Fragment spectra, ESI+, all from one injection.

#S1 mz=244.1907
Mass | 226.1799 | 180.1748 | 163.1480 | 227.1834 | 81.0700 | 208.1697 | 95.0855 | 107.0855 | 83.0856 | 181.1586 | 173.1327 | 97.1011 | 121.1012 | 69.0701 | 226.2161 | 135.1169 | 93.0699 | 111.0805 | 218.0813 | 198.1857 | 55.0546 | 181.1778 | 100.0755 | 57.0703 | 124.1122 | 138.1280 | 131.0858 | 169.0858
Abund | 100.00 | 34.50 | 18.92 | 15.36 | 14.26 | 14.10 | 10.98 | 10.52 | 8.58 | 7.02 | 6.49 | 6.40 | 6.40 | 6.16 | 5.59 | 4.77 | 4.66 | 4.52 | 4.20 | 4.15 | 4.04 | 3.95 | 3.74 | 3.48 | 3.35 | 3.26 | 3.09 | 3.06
annotation | C13H24NO2+ (H2O lost) | C12H22N+ (CH2O2 + H2O lost) | C12H19+ (CH7NO3 lost) | - | C6H9+ | C13H22NO+ (2 H2O lost) | C7H11+ | C8H11+ | C6H11+ | C12H21O+ (CH5NO2 lost) | C13H17+ (H9NO3 lost) | C7H13+ | C9H13+ | C5H9+ | - | C10H15+ | C7H9+ | C7H11O+ | - | C12H24NO+ (CH2O2 lost) | C4H7+ | - | - | - | - | - | - | -
ID: C13H26NO3+; most likely C13H25NO3 as [M+H]+. No structure assigned. Eluted at 227 s.
Candidates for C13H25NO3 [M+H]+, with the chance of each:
13-amino-13-oxotridecanoic acid, NC(=O)CCCCCCCCCCCC(=O)O (in silico) 21%
other 79%

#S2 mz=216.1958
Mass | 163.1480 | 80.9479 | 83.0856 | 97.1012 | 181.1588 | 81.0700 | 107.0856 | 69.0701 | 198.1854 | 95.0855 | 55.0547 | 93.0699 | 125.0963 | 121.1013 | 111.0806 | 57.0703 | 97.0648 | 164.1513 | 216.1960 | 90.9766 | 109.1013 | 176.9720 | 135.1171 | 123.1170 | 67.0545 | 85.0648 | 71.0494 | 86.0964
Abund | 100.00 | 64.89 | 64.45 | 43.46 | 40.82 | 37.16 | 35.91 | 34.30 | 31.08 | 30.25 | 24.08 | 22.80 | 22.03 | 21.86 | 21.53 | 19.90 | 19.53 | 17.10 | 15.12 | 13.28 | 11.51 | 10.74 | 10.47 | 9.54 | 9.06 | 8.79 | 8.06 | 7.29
annotation | C12H19+ (2 H2O + NH3 lost) | - | C6H11+ | C7H13+ | C12H21O+ (H2O + NH3 lost) | C6H9+ | C8H11+ | C5H9+ | C12H24NO+ (H2O lost) | C7H11+ | C4H7+ | C7H9+ | - | C9H13+ (C3H13NO2 lost) | C7H11O+ | C4H9+ | C6H9O+ | - | C12H26NO2+ precursor | - | C8H13+ | - | C10H15+ (C2H11NO2 lost) | C9H15+ (C3H11NO2 lost) | C5H7+ | C5H9O+ | C4H7O+ | C5H12N+
ID: Composition C12H26NO2+; not identified further. Eluted at 215 s.
Candidates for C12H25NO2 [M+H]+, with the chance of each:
12-hydroxydodecanamide, NC(=O)CCCCCCCCCCCO 15%
3-hydroxydodecanamide, CCCCCCCCCC(O)CC(N)=O 7%
other 78%

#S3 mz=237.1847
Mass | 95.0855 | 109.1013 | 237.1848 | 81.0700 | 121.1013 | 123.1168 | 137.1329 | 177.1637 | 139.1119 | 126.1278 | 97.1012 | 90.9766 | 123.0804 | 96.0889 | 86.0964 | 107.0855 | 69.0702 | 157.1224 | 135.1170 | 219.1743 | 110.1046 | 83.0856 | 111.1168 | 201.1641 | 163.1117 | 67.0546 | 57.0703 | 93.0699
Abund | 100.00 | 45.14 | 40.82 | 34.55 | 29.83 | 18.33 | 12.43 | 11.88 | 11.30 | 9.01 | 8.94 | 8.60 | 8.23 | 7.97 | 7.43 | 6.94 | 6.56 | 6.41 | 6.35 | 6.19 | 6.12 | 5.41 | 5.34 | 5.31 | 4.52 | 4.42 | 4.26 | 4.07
annotation | C7H11+ | C8H13+ | C15H25O2+ precursor | C6H9+ | C9H13+ | C9H15+ | C10H17+ | C13H21+ (C2H4O2 lost) | C9H15O+ (C6H10O lost) | - | C7H13+ | - | C8H11O+ | - | - | C8H11+ | C5H9+ | C9H17O2+ (C6H8 lost) | C10H15+ | C15H23O+ (H2O lost) | - | C6H11+ | C8H15+ | C15H21+ (2 H2O lost) | C11H15O+ (C4H10O lost) | C5H7+ | C4H9+ | C7H9+
ID: C15H25O2+; most likely C15H24O2 as [M+H]+. No structure assigned. Eluted at 191 s.

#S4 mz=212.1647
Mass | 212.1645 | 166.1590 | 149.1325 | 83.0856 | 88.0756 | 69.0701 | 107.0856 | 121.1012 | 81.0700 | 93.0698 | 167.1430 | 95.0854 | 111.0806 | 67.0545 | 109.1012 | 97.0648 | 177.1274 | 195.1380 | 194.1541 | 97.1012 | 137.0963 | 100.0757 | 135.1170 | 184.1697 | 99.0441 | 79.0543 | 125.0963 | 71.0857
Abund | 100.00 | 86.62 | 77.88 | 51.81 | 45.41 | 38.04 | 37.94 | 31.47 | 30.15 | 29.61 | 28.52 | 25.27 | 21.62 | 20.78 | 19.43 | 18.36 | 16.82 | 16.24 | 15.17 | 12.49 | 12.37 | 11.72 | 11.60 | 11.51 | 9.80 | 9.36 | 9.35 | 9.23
annotation | C12H22NO2+ precursor | C11H20N+ (CH2O2 lost) | C11H17+ (CH5NO2 lost) | C6H11+ | C4H10NO+ | C5H9+ | C8H11+ | C9H13+ (C3H9NO2 lost) | C6H9+ | C7H9+ | C11H19O+ (CH3NO lost) | C7H11+ | C7H11O+ | C5H7+ | C8H13+ | C6H9O+ | - | - | - | C7H13+ | - | - | C10H15+ (C2H7NO2 lost) | - | - | C6H7+ | C8H13O+ (C4H9NO lost) | C5H11+
ID: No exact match. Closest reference: Dodecanedioic acid, O=C(O)CCCCCCCCCCC(=O)O ([M+H-H2O]+ 213.1485), shifted by -0.9840 (+HN -O). That gives C12H22NO2+. The scaffold is a hypothesis. Eluted at 212 s.

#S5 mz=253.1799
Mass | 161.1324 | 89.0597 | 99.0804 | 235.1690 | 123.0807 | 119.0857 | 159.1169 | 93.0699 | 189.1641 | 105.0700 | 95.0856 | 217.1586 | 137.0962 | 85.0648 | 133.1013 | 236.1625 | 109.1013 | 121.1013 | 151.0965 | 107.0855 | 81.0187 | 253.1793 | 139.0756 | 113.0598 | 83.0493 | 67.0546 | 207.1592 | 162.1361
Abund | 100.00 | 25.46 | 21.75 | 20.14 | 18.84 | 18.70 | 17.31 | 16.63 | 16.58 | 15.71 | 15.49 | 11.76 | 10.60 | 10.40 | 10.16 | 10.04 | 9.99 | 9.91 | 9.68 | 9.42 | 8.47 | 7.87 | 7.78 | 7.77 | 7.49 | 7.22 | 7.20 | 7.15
annotation | C12H17+ (C3H8O3 lost) | - | C6H11O+ | C15H23O2+ (H2O lost) | C8H11O+ | C9H11+ | C12H15+ (C3H10O3 lost) | C7H9+ | C14H21+ (CH2O2 + H2O lost) | C8H9+ | C7H11+ | C15H21O+ (2 H2O lost) | C9H13O+ | C5H9O+ | C10H13+ | - | C8H13+ | C9H13+ | - | C8H11+ | - | C15H25O3+ precursor | C8H11O2+ | C6H9O2+ | C5H7O+ | C5H7+ | - | -
ID: Composition C15H25O3+; not identified further. Eluted at 234 s.

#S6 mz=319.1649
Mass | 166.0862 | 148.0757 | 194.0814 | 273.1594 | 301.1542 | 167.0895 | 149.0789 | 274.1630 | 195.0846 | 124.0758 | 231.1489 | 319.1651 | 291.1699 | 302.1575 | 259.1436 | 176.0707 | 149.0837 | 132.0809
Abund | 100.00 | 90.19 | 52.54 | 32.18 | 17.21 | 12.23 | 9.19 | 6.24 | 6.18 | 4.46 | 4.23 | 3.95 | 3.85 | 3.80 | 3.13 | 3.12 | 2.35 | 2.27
annotation | C9H12NO2+ | C9H10NO+ | C10H12NO3+ | C16H21N2O2+ (CH2O2 lost) | C17H21N2O3+ (H2O lost) | - | - | - | - | C7H10NO+ | C14H19N2O+ (C3H4O3 lost) | C17H23N2O4+ precursor | - | - | - | - | - | -
ID: C17H23N2O4+; most likely C17H22N2O4 as [M+H]+. No structure assigned. Eluted at 193 s.

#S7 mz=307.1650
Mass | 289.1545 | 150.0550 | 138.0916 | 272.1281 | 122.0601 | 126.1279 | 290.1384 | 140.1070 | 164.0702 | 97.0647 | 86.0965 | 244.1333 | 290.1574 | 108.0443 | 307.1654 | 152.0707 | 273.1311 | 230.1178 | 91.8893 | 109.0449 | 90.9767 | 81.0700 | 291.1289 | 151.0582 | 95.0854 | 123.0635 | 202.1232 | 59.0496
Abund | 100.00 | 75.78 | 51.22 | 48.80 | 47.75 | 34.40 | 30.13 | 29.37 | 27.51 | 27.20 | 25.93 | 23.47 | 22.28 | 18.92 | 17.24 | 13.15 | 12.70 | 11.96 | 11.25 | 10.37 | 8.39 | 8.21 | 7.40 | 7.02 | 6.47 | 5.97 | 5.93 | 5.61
annotation | C16H21N2O3+ (H2O lost) | C8H8NO2+ | C8H12NO+ | C16H18NO3+ (H2O + NH3 lost) | C7H8NO+ | C8H16N+ | C16H20NO4+ (NH3 lost) | C8H14NO+ | C9H10NO2+ | C6H9O+ | C5H12N+ | C15H18NO2+ (CH5NO2 lost) | - | C6H6NO+ | C16H23N2O4+ precursor | C8H10NO2+ | - | C14H16NO2+ (C2H7NO2 lost) | - | - | - | C6H9+ | - | - | C7H11+ | - | C13H16NO+ | C3H7O+
ID: Composition C16H23N2O4+; not identified further. Eluted at 193 s.

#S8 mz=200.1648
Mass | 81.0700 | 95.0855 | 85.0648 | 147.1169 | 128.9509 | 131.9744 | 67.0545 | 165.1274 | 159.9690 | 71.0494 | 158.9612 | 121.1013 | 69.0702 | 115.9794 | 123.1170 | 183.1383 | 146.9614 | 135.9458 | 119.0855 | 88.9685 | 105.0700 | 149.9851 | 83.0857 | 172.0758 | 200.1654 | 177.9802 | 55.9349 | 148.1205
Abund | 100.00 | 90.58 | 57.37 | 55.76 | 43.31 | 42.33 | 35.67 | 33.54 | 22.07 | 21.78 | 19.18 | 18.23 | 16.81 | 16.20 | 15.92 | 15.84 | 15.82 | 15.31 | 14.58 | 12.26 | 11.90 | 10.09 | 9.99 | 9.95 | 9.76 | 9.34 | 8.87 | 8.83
annotation | C6H9+ | C7H11+ | C5H9O+ | C11H15+ (2 H2O + NH3 lost) | - | - | C5H7+ | C11H17O+ (H2O + NH3 lost) | - | C4H7O+ | - | C9H13+ (C2H9NO2 lost) | C5H9+ | - | C9H15+ (C2H7NO2 lost) | C11H19O2+ (NH3 lost) | - | - | C9H11+ (C2H11NO2 lost) | - | C8H9+ (C3H13NO2 lost) | - | C6H11+ | - | C11H22NO2+ precursor | - | - | -
ID: Composition C11H22NO2+; not identified further. Eluted at 206 s.

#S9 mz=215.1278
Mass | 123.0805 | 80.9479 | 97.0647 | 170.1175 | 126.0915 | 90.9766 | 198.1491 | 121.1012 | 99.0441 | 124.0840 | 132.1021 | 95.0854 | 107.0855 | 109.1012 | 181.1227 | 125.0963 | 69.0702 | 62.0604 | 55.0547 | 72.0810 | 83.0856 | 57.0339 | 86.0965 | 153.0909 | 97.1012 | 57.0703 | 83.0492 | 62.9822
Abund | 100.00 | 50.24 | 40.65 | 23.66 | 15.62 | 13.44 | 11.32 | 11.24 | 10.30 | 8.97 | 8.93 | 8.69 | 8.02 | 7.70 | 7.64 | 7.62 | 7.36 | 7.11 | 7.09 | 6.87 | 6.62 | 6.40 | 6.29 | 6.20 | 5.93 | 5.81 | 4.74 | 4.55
annotation | C8H11O+ (C3H8O3 lost) | - | C6H9O+ | - | - | - | - | C9H13+ (C2H6O4 lost) | C5H7O2+ | - | - | C7H11+ | C8H11+ | C8H13+ | - | C8H13O+ (C3H6O3 lost) | C5H9+ | - | C4H7+ | - | C6H11+ | C3H5O+ | - | C9H13O2+ (C2H6O2 lost) | C7H13+ | C4H9+ | C5H7O+ | -
ID: C11H19O4+; most likely C11H18O4 as [M+H]+. No structure assigned. Eluted at 208 s.

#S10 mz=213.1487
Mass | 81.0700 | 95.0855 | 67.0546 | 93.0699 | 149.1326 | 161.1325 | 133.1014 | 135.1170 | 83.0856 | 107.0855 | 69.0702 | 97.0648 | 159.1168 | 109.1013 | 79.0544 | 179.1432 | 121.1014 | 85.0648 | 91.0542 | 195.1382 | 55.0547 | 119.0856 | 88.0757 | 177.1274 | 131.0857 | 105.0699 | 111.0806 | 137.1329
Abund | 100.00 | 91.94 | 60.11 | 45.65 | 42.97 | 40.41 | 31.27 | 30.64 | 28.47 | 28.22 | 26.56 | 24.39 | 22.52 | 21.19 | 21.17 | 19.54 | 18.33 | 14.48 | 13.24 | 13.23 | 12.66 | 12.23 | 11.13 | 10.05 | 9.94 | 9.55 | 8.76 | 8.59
annotation | C6H9+ | C7H11+ | C5H7+ | C7H9+ | C11H17+ (CH2O2 + H2O lost) | - | C10H13+ (C2H8O3 lost) | C10H15+ (C2H6O3 lost) | C6H11+ | C8H11+ | C5H9+ | C6H9O+ | C12H15+ (3 H2O lost) | C8H13+ | C6H7+ | - | C9H13+ (C3H8O3 lost) | C5H9O+ | C7H7+ | C12H19O2+ (H2O lost) | C4H7+ | C9H11+ (C3H10O3 lost) | - | C12H17O+ (2 H2O lost) | C10H11+ (C2H10O3 lost) | C8H9+ | C7H11O+ | C10H17+ (C2H4O3 lost)
ID: Composition C12H21O3+; not identified further. Eluted at 231 s.

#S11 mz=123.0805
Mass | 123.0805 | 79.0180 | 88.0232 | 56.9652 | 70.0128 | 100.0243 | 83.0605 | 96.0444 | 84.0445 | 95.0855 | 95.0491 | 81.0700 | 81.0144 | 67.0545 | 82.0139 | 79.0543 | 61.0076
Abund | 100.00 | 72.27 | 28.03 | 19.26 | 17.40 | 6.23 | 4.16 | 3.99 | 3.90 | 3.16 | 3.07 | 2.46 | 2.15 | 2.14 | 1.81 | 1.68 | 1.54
annotation | C8H11O+ precursor | C5H3O+ (C3H8 lost) | - | - | - | - | - | - | - | C7H11+ (CO lost) | C6H7O+ (C2H4 lost) | - | - | - | - | - | -
ID: C8H11O+; most likely C8H10O as [M+H]+. No structure assigned. Eluted at 202 s.

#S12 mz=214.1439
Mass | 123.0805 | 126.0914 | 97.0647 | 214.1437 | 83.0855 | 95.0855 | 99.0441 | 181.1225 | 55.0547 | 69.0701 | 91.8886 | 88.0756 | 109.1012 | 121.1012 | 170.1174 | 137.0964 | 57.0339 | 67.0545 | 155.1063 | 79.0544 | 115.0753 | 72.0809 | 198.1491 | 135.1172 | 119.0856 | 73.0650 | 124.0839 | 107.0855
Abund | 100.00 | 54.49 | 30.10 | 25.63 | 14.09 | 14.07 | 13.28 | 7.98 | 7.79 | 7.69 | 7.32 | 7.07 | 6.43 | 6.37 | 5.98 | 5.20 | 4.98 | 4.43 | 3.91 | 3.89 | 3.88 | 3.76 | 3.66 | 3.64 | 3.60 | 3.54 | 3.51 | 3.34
annotation | C8H11O+ (C3H9NO2 lost) | C7H12NO+ (C4H8O2 lost) | C6H9O+ | C11H20NO3+ precursor | C6H11+ | C7H11+ | C5H7O2+ | - | C4H7+ | C5H9+ | - | C4H10NO+ | C8H13+ | C9H13+ (C2H7NO3 lost) | C9H16NO2+ (C2H4O lost) | C9H13O+ (C2H7NO2 lost) | C3H5O+ | C5H7+ | - | - | - | - | - | - | - | - | - | -
ID: Composition C11H20NO3+; not identified further. Eluted at 208 s.

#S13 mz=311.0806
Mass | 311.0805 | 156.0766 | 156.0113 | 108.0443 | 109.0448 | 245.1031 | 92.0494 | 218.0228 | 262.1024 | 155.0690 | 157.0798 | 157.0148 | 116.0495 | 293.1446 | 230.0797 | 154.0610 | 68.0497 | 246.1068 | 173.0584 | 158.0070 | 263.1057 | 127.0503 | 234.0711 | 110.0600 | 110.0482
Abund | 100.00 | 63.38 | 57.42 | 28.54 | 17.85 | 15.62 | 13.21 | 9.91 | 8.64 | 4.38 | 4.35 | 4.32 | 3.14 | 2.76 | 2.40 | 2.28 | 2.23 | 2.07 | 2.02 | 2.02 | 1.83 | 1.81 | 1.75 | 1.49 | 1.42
annotation | C12H15N4O4S+ precursor | C6H10N3O2+ | C6H6NO2S+ | C6H6NO+ | - | C12H13N4O2+ (H2O2S lost) | C6H6N+ | C6H8N3O4S+ (C6H7N lost) | - | - | - | - | - | - | - | C6H8N3O2+ | - | - | - | - | - | C5H7N2O2+ | - | C6H8NO+ | -
ID: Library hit: Sulfadimethoxine; C12H14N4O4S; [M+H]+; COc1cc(NS(=O)(=O)c2ccc(N)cc2)nc(OC)n1. The spectrum does not separate it from Sulfadoxine (COc1ncnc(NS(=O)(=O)c2ccc(N)cc2)c1OC). Eluted at 202 s.

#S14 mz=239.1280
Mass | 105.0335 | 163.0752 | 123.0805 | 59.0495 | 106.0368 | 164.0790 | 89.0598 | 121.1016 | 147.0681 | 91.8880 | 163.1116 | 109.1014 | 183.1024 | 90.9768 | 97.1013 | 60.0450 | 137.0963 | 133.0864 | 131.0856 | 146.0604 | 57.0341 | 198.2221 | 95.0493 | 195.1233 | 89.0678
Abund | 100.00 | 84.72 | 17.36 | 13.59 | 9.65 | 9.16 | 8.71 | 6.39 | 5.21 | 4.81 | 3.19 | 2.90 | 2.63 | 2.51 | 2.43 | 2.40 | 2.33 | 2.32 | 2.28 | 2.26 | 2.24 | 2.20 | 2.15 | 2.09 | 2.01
annotation | C7H5O+ | C10H11O2+ (C3H8O2 lost) | C8H11O+ | C3H7O+ | - | - | C4H9O2+ | C9H13+ | - | - | - | - | - | - | - | - | - | - | - | - | - | - | - | - | -
ID: C13H19O4+; most likely C13H18O4 as [M+H]+. No structure assigned. Eluted at 230 s.
Candidates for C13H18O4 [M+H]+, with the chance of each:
2-[2-(2-methoxyethoxy)ethoxy]-1-phenylethanone, COCCOCCOCC(=O)c1ccccc1 14%
1-(2-hydroxypropoxy)propan-2-yl benzoate, CC(O)COCC(C)OC(=O)c1ccccc1 9%
other 77%

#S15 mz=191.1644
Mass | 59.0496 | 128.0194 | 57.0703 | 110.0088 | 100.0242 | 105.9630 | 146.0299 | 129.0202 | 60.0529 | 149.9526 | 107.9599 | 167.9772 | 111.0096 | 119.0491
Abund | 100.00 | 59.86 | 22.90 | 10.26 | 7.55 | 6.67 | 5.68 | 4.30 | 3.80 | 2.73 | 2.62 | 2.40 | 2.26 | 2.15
annotation | C3H7O+ | - | C4H9+ | - | - | - | - | - | - | - | - | - | - | -
ID: C10H23O3+; most likely C10H22O3 as [M+H]+. No structure assigned. Class: Organooxygen compounds. Eluted at 220 s.
Candidates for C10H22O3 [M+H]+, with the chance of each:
1-(1-butoxypropan-2-yloxy)propan-2-ol, CCCCOCC(C)OCC(C)O 27%
2-(2-butoxypropoxy)propan-1-ol, CCCCOC(C)COC(C)CO 5%
3-(3-butoxypropoxy)propan-1-ol, CCCCOCCCOCCCO (in silico) 3%
1-(2-butoxypropoxy)propan-2-ol, CCCCOC(C)COCC(C)O 3%
other 62%

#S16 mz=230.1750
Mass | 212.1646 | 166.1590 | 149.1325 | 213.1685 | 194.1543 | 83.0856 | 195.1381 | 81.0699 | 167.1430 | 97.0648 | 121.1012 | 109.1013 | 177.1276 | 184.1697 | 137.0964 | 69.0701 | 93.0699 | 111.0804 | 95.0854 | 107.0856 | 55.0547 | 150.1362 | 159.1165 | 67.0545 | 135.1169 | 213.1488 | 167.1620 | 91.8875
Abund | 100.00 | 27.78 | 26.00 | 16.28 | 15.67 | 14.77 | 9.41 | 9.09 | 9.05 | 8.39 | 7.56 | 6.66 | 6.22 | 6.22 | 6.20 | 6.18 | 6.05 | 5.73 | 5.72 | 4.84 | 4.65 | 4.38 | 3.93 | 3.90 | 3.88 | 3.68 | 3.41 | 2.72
annotation | C12H22NO2+ (H2O lost) | C11H20N+ (CH2O2 + H2O lost) | C11H17+ (CH7NO3 lost) | - | C12H20NO+ (2 H2O lost) | C6H11+ | C12H19O2+ (H2O + NH3 lost) | C6H9+ | C11H19O+ (CH5NO2 lost) | C6H9O+ | C9H13+ | C8H13+ | C12H17O+ (2 H2O + NH3 lost) | C11H22NO+ (CH2O2 lost) | C9H13O+ (C3H11NO2 lost) | C5H9+ | C7H9+ | C7H11O+ | C7H11+ | C8H11+ | C4H7+ | - | - | - | - | - | - | -
ID: C12H24NO3+; most likely C12H23NO3 as [M+H]+. No structure assigned. Eluted at 212 s.
Candidates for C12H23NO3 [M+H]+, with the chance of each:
12-amino-12-oxododecanoic acid, NC(=O)CCCCCCCCCCC(=O)O (in silico) 21%
other 79%

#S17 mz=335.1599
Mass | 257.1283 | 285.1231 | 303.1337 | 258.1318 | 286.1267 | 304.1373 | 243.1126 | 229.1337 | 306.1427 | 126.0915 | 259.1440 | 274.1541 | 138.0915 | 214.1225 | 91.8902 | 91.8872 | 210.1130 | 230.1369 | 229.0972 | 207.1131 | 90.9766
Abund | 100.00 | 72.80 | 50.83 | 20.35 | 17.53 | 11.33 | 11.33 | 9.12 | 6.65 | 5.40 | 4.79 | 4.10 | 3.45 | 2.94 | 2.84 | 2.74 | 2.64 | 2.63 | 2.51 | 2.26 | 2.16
annotation | C15H17N2O2+ (C2H6O3 lost) | C16H17N2O3+ (CH6O2 lost) | C16H19N2O4+ (CH4O lost) | - | - | - | C14H15N2O2+ (C3H8O3 lost) | C14H17N2O+ | - | C7H12NO+ | C15H19N2O2+ (C2H4O3 lost) | - | - | - | - | - | - | - | - | - | -
ID: C17H23N2O5+; most likely C17H22N2O5 as [M+H]+. No structure assigned. Eluted at 196 s.

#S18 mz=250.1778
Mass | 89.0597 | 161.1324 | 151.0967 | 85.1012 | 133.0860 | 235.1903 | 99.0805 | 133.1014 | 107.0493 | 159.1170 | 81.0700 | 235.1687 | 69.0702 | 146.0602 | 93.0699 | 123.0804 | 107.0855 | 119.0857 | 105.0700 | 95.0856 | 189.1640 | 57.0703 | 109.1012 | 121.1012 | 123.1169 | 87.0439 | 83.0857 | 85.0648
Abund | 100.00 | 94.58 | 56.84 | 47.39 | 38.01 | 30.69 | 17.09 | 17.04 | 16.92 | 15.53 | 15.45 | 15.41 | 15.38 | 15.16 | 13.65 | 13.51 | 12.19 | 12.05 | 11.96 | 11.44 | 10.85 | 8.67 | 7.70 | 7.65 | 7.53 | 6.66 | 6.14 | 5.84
annotation | - | C12H17+ (CH8NNaO2 lost) | - | C6H13+ | - | - | C6H11O+ | C10H13+ | C7H7O+ | C12H15+ (CH10NNaO2 lost) | C6H9+ | - | C5H9+ | - | C7H9+ | C8H11O+ | C8H11+ | C9H11+ | C8H9+ | C7H11+ | - | C4H9+ | C8H13+ | C9H13+ | C9H15+ | C4H7O2+ | C6H11+ | C5H9O+
ID: Composition C13H25NNaO2+; not identified further. This ion alone may not settle the call. Eluted at 235 s.

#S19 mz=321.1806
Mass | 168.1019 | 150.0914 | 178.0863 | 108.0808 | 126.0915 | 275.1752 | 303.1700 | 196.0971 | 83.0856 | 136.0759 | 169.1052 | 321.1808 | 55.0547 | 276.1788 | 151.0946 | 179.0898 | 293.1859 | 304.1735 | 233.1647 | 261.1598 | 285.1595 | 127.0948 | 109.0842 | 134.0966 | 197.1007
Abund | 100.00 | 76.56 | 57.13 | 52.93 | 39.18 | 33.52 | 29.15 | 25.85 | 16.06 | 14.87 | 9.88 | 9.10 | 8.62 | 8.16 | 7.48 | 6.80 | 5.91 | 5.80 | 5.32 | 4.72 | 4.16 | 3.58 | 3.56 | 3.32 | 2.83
annotation | C9H14NO2+ | C9H12NO+ | C10H12NO2+ | C7H10N+ | C7H12NO+ | C16H23N2O2+ (CH2O2 lost) | C17H23N2O3+ (H2O lost) | C10H14NO3+ | C6H11+ | C8H10NO+ | - | C17H25N2O4+ precursor | C4H7+ | - | - | - | C16H25N2O3+ (CO lost) | - | C14H21N2O+ (C3H4O3 lost) | C15H21N2O2+ (C2H4O2 lost) | C17H21N2O2+ (2 H2O lost) | - | - | - | -
ID: C17H25N2O4+; most likely C17H24N2O4 as [M+H]+. No structure assigned. Eluted at 199 s.

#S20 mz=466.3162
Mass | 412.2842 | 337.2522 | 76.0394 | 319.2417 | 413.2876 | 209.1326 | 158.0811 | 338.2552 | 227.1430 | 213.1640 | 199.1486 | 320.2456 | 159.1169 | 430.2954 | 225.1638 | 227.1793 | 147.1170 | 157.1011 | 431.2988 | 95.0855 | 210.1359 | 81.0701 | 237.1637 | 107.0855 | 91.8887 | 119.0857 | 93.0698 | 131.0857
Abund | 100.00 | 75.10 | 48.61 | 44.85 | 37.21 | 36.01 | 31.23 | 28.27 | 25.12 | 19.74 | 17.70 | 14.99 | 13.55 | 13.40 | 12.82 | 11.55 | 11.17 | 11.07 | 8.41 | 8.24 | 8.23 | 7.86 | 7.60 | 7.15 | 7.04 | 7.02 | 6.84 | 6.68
annotation | C26H38NO3+ (3 H2O lost) | C24H33O+ | C2H6NO2+ | C24H31+ | - | C16H17+ | C7H12NO3+ from *C(C)CCC(=O)NCC(=O)O | - | C16H19O+ | C16H21+ | C15H19+ | - | C12H15+ | C26H40NO4+ (2 H2O lost) | C17H21+ | C17H23+ | C11H15+ | C12H13+ | - | C7H11+ | - | C6H9+ | C18H21+ | C8H11+ | - | C9H11+ | C7H9+ | C10H11+
ID: Level 2: glycocholic acid | C26H43NO6 | [M+H]+ | CC(CCC(=O)NCC(=O)O)C1CCC2C3C(O)CC4CC(O)CCC4(C)C3CC(O)C12C. Eluted at 236 s.

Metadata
Source: Homo sapiens
Mass spectrometer: Q Exactive
Material: stool
Clinical group: schizophrenia
Method: positive mode, Q Exactive
Project: Schizophrenia and aging study
Accession: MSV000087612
